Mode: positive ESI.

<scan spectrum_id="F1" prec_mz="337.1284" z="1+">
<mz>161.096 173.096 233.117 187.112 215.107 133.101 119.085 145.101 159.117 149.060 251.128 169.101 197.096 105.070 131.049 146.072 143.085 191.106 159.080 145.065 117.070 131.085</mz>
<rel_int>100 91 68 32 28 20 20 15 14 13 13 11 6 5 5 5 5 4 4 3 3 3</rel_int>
<annotation>"C11H13O+" "C12H13O+" "C14H17O3+" "C13H15O+" "C14H15O2+" "C10H13+" "C9H11+" "C11H13+" "C12H15+" "C9H9O2+" "" "C13H13+" "C14H13O+" "C8H9+" "C9H7O+" "" "C11H11+" "C12H15O2+" "" "" "" ""</annotation>
</scan>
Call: Ion C17H21O7+, likely [M+H]+ of C17H20O7; structure open. (p = 0.96). Observed at 10.2 min.

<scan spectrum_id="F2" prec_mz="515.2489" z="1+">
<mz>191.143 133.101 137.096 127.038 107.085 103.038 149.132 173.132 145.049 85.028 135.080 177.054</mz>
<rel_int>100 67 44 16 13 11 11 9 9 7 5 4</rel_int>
<annotation>"C13H19O+" "C10H13+" "C9H13O+" "" "C8H11+" "" "C11H17+" "C13H17+" "C6H9O4+" "C4H5O2+" "C9H11O+" ""</annotation>
</scan>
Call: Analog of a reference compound (CC1=C(C=CC(C)OC2OC(CO)C(O)C(O)C2OC2OCC(O)(CO)C2O)C(C)(C)CC(=O)C1); mass difference +12.0000, +C. Formula C25H38O11, [M+H]+. The link is tentative. Observed at 10.2 min.

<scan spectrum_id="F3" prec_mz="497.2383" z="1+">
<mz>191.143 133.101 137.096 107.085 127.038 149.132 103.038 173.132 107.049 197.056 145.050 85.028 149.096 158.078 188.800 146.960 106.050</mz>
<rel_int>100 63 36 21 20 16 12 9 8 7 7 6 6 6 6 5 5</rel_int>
<annotation>"C13H19O+" "C10H13+" "C9H13O+" "C8H11+" "C6H7O3+" "C11H17+" "C4H7O3+" "C13H17+" "C7H7O+" "" "C6H9O4+" "C4H5O2+" "C10H13O+" "" "" "" ""</annotation>
</scan>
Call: Composition C25H37O10+; not identified further. Class: Fatty Acyls. (p = 1.00). Observed at 10.2 min.

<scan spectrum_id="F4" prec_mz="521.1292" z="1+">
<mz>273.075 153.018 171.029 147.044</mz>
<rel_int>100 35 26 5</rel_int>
<annotation>"C15H13O5+" "C7H5O4+" "C7H7O5+" "C9H7O2+"</annotation>
</scan>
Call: Composition C24H25O13+; not identified further. Class: Flavonoids. (p = 1.00). Observed at 10.3 min.

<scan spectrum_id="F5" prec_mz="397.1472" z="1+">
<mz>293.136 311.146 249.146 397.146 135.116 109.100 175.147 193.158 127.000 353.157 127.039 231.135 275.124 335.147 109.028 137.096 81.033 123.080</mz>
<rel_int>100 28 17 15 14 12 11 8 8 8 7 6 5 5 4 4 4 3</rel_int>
<annotation>"C14H22NaO5+" "C14H24NaO6+ (loss of C3H2O3)" "C13H22NaO3+" "C17H26NaO9+ (precursor)" "C10H15+" "C8H13+" "C13H19+" "C13H21O+" "C3H4NaO4+" "" "C6H7O3+" "C13H20NaO2+" "C14H20NaO4+" "" "C6H5O2+" "" "" ""</annotation>
</scan>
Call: Composition C17H26NaO9+; not identified further. May be an in-source fragment. (p = 1.00). Observed at 10.3 min.

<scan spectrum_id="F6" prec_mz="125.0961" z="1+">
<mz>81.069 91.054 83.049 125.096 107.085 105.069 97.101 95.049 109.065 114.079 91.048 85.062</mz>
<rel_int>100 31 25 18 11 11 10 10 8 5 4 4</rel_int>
<annotation>"C6H9+ (loss of C2H4O)" "C7H7+ (loss of CH6O)" "C5H7O+ (loss of C3H6)" "C8H13O+ (precursor)" "C8H11+ (loss of H2O)" "" "C7H13+ (loss of CO)" "C6H7O+ (loss of C2H6)" "C7H9O+ (loss of CH4)" "" "" ""</annotation>
</scan>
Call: Composition C8H13O+; not identified further. (p = 1.00). Observed at 10.3 min.

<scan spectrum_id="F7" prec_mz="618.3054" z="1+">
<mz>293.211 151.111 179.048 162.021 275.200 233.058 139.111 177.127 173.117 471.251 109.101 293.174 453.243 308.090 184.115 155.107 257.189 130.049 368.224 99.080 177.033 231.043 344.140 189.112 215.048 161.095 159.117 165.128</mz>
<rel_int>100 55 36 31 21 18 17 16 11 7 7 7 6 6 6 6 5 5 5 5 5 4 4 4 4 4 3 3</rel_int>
<annotation>"C18H29O3+" "C10H15O+" "" "C5H8NO3S+" "C18H27O2+" "" "C9H15O+" "C12H17O+" "C9H17O3+" "C23H39N2O6S+" "C8H13+" "C17H25O4+" "C19H37N2O10+" "" "C10H18NS+" "C9H15O2+" "C18H25O+" "C5H8NO3+" "C20H34NO3S+" "C6H11O+" "" "" "" "C9H17O4+" "" "" "" ""</annotation>
</scan>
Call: Ion C28H48N3O10S+, likely [M+H]+ of C28H47N3O10S; structure open. Class: Carboxylic acids and derivatives. (p = 0.93). Observed at 10.3 min.
Possible structures for C28H47N3O10S [M+H]+ (probability): CCCCCC(=O)C=CC(SCC(NC(=O)CCC(N)C(=O)O)C(=O)NCC(=O)O)C(O)CCCCCCCC(=O)O (in silico): 0.13; CCCCCC(=O)CC(SCC(NC(=O)CCC(N)C(=O)O)C(=O)NCC(=O)O)C1OC1CCCCCCCC(=O)O (in silico): 0.03; other: 0.84

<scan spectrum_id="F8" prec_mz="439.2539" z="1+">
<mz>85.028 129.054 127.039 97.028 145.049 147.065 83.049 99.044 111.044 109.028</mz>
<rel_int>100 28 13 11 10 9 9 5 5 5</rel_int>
<annotation>"C4H5O2+" "C6H9O3+" "C6H7O3+" "C5H5O2+" "C6H9O4+" "C6H11O4+" "C5H7O+" "C5H7O2+" "C6H7O2+" "C6H5O2+"</annotation>
</scan>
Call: Ion C20H39O10+, likely [M+H]+ of C20H38O10; structure open. Class: Fatty Acyls. (p = 0.97). Observed at 10.3 min.
Possible structures for C20H38O10 [M+H]+ (probability): CCCCCCCCOC1OC(CO)C(O)C(O)C1OC1OC(C)C(O)C(O)C1O: 0.11; CCCCCCCCOC1OC(CO)C(OC2OC(C)C(O)C(O)C2O)C(O)C1O: 0.04; CCCCCCCCOC1OC(COC2OC(C)C(O)C(O)C2O)C(O)C(O)C1O: 0.04; CCCCCCCCOC1OC(CO)C(O)C(OC2OC(C)C(O)C(O)C2O)C1O: 0.03; other: 0.78

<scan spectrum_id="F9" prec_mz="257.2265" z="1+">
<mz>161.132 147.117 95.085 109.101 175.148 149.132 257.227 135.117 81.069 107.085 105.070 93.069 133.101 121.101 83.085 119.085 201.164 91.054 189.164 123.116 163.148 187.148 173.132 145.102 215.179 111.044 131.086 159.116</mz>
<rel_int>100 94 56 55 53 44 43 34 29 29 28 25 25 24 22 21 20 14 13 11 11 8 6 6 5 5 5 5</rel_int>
<annotation>"C12H17+ (loss of C7H12)" "C11H15+" "C7H11+" "C8H13+" "C13H19+ (loss of C6H10)" "C11H17+" "C19H29+ (precursor)" "C10H15+" "C6H9+" "C8H11+" "C8H9+" "C7H9+" "C10H13+" "C9H13+" "C6H11+" "C9H11+" "C15H21+ (loss of C4H8)" "C7H7+" "C14H21+ (loss of C5H8)" "C9H15+" "C12H19+ (loss of C7H10)" "C14H19+ (loss of C5H10)" "C13H17+ (loss of C6H12)" "" "C16H23+ (loss of C3H6)" "" "C10H11+" "C12H15+ (loss of C7H14)"</annotation>
</scan>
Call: Composition C19H29+; not identified further. Class: Steroids and steroid derivatives. (p = 1.00). Observed at 10.4 min.
Possible structures (probability): Androstane-3,17-diol, CC12CCC3C(CCC4CC(O)CCC43C)C1CCC2O as [M+H-2H2O]+: 0.11; CC12CCCC1C1CC=C3CC(O)CCC3(C)C1CC2 as [M+H-H2O]+: 0.09; CC12CCCC=C1CCC1C2CCC2(C)C(O)CCC12 as [M+H-H2O]+: 0.09; other: 0.71

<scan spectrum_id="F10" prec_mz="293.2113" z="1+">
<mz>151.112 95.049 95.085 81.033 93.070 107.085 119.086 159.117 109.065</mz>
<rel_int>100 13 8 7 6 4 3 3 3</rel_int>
<annotation>"C10H15O+" "C6H7O+" "C7H11+" "C5H5O+" "C7H9+" "" "" "" ""</annotation>
</scan>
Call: Composition C18H29O3+; not identified further. (p = 1.00). Observed at 10.4 min.

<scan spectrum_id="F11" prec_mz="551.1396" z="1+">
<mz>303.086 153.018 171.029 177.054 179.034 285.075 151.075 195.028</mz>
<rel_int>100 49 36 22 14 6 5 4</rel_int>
<annotation>"C16H15O6+" "C7H5O4+" "C7H7O5+" "C10H9O3+" "C9H7O4+" "C16H13O5+" "C9H11O2+" ""</annotation>
</scan>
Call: Composition C25H27O14+; not identified further. Class: Flavonoids. (p = 1.00). Observed at 10.5 min.

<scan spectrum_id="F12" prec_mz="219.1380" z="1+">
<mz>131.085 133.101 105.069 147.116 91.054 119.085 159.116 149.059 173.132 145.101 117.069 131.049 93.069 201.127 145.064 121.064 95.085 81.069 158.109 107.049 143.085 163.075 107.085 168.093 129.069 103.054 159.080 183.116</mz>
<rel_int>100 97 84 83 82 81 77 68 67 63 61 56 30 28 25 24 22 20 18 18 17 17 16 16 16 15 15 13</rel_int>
<annotation>"C10H11+ (loss of C4H8O2)" "C10H13+ (loss of C4H6O2)" "C8H9+" "C11H15+ (loss of C3H4O2)" "C7H7+" "C9H11+" "C12H15+ (loss of C2H4O2)" "C9H9O2+ (loss of C5H10)" "C13H17+ (loss of CH2O2)" "C11H13+ (loss of C3H6O2)" "C9H9+" "C9H7O+ (loss of C5H12O)" "C7H9+" "C14H17O+ (loss of H2O)" "C10H9O+ (loss of C4H10O)" "C8H9O+ (loss of C6H10O)" "C7H11+" "C6H9+" "C12H14+•" "C7H7O+" "C11H11+ (loss of C3H8O2)" "C10H11O2+ (loss of C4H8)" "C8H11+" "C13H12+•" "C10H9+ (loss of C4H10O2)" "C8H7+" "C11H11O+ (loss of C3H8O)" "C14H15+ (loss of 2 H2O)"</annotation>
</scan>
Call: Composition C14H19O2+; not identified further. (p = 1.00). Observed at 10.5 min.

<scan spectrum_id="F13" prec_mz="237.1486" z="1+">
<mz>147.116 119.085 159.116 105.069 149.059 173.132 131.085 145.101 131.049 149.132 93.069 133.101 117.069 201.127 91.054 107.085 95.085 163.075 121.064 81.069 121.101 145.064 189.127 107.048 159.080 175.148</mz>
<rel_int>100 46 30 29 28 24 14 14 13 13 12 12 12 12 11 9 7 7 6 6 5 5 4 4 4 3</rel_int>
<annotation>"C11H15+ (loss of C3H6O3)" "C9H11+" "C12H15+ (loss of C2H6O3)" "C8H9+" "C9H9O2+ (loss of C5H12O)" "C13H17+ (loss of CH2O2 + H2O)" "C10H11+" "C11H13+ (loss of C3H8O3)" "" "C11H17+ (loss of C3H4O3)" "C7H9+" "C10H13+" "C9H9+" "C14H17O+ (loss of 2 H2O)" "C7H7+" "C8H11+" "C7H11+" "C10H11O2+ (loss of C4H10O)" "C8H9O+" "C6H9+" "C9H13+" "" "C13H17O+ (loss of CH4O2)" "" "" ""</annotation>
</scan>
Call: Composition C14H21O3+; not identified further. (p = 1.00). Observed at 10.5 min.

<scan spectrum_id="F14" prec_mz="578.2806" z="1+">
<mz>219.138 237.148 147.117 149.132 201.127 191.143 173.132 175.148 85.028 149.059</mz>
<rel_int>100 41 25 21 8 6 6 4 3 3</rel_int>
<annotation>"C14H19O2+" "C14H21O3+" "C11H15+" "C11H17+" "C14H17O+" "C13H19O+" "C13H17+" "C13H19+" "" ""</annotation>
</scan>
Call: Ion C26H44NO13+, likely [M+NH4]+ of C26H40O13; structure open. (p = 0.99). Observed at 10.5 min.

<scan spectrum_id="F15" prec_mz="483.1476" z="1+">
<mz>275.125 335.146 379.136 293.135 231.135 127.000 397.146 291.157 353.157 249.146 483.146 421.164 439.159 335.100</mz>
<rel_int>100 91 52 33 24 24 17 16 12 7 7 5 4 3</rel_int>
<annotation>"C14H20NaO4+" "C16H24NaO6+" "" "C14H22NaO5+" "C13H20NaO2+" "C3H4NaO4+" "C17H26NaO9+ (loss of C3H2O3)" "" "" "C13H22NaO3+" "C20H28NaO12+ (precursor)" "" "" ""</annotation>
</scan>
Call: Ion C20H28NaO12+, likely [M+Na]+ of C20H28O12; structure open. (p = 0.98). Observed at 10.5 min.

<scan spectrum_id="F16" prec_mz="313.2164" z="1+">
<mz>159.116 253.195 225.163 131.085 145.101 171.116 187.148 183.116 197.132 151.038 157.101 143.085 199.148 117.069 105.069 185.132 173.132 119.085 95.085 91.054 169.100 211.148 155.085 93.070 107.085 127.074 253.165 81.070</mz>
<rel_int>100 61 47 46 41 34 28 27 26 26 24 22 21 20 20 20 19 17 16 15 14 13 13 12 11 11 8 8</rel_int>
<annotation>"C12H15+" "" "C17H21+ (loss of C4H8O2)" "C10H11+" "C11H13+" "C13H15+" "C14H19+" "C14H15+" "C15H17+" "" "C12H13+" "C11H11+" "C15H19+" "C9H9+" "C8H9+" "C14H17+" "C13H17+" "C9H11+" "C7H11+" "C7H7+" "C13H13+" "C16H19+" "C12H11+" "C7H9+" "C8H11+" "C7H11O2+" "" "C6H9+"</annotation>
</scan>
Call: Composition C21H29O2+; not identified further. (p = 1.00). Observed at 10.5 min.

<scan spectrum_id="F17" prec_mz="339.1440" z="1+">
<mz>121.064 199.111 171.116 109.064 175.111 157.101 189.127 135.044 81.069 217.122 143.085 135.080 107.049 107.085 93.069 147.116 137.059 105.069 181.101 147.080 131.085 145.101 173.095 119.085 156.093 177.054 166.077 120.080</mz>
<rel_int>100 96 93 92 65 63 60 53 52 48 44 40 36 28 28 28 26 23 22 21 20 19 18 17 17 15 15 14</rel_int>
<annotation>"C8H9O+" "C14H15O+" "C13H15+" "C7H9O+" "C12H15O+" "C12H13+" "C13H17O+" "C8H7O2+" "C6H9+" "C14H17O2+" "C11H11+" "C9H11O+" "C7H7O+" "C8H11+" "C7H9+" "C11H15+" "C8H9O2+" "C8H9+" "C14H13+" "C10H11O+" "C10H11+" "C11H13+" "C12H13O+" "C9H11+" "C12H12+•" "C10H9O3+" "C13H10+•" ""</annotation>
</scan>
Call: Level 4: C17H23O7+. Observed at 10.5 min.

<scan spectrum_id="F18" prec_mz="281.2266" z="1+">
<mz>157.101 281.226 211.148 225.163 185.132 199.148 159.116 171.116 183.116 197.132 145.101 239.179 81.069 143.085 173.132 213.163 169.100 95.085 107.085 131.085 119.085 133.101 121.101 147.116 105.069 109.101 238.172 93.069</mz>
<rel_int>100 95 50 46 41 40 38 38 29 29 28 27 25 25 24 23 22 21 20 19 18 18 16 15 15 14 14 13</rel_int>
<annotation>"C12H13+" "C21H29+ (precursor)" "C16H19+ (loss of C5H10)" "C17H21+ (loss of C4H8)" "C14H17+ (loss of C7H12)" "C15H19+ (loss of C6H10)" "C12H15+" "C13H15+" "C14H15+ (loss of C7H14)" "C15H17+ (loss of C6H12)" "C11H13+" "C18H23+ (loss of C3H6)" "C6H9+" "C11H11+" "C13H17+" "C16H21+ (loss of C5H8)" "C13H13+" "C7H11+" "C8H11+" "C10H11+" "C9H11+" "C10H13+" "C9H13+" "C11H15+" "C8H9+" "C8H13+" "" "C7H9+"</annotation>
</scan>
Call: Composition C21H29+; not identified further. (p = 1.00). Observed at 10.6 min.

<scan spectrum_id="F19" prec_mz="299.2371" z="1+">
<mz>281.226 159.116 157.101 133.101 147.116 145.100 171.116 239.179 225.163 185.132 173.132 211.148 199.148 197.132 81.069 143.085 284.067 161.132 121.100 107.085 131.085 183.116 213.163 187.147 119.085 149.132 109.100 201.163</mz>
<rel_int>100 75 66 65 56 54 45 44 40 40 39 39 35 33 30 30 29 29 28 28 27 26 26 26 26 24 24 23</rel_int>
<annotation>"C21H29+ (loss of H2O)" "C12H15+" "C12H13+" "C10H13+" "C11H15+" "C11H13+" "C13H15+" "C18H23+ (loss of C3H8O)" "C17H21+ (loss of C4H10O)" "C14H17+" "C13H17+" "C16H19+ (loss of C5H12O)" "C15H19+" "C15H17+" "C6H9+" "C11H11+" "" "C12H17+" "C9H13+" "C8H11+" "C10H11+" "C14H15+" "C16H21+ (loss of C5H10O)" "C14H19+" "C9H11+" "C11H17+" "C8H13+" "C15H21+ (loss of C6H10O)"</annotation>
</scan>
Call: Composition C21H31O+; not identified further. (p = 1.00). Observed at 10.6 min.

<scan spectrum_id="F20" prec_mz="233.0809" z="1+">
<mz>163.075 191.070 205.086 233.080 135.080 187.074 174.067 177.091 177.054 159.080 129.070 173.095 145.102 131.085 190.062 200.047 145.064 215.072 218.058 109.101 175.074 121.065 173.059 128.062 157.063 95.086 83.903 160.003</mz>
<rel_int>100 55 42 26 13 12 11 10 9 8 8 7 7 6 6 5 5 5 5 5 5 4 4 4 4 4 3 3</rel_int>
<annotation>"C10H11O2+ (loss of C3H2O2)" "C11H11O3+ (loss of C2H2O)" "C12H13O3+ (loss of CO)" "C13H13O4+ (precursor)" "C9H11O+ (loss of C4H2O3)" "C12H11O2+ (loss of CH2O2)" "C11H10O2+•" "C11H13O2+ (loss of C2O2)" "C10H9O3+ (loss of C3H4O)" "C11H11O+ (loss of C2H2O3)" "C10H9+" "" "C11H13+ (loss of C2O4)" "C10H11+" "" "" "C10H9O+ (loss of C3H4O3)" "" "" "" "C11H11O2+ (loss of C2H2O2)" "C8H9O+" "C11H9O2+ (loss of C2H4O2)" "" "" "" "" ""</annotation>
</scan>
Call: Composition C13H13O4+; not identified further. (p = 1.00). Observed at 10.7 min.

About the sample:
Species: Sorghum bicolor
Instrument: Orbitrap Fusion
Method: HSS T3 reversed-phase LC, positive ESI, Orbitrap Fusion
Material: root
Strain: accession PI29
Title: Sorghum Root Metabolomics
Accession: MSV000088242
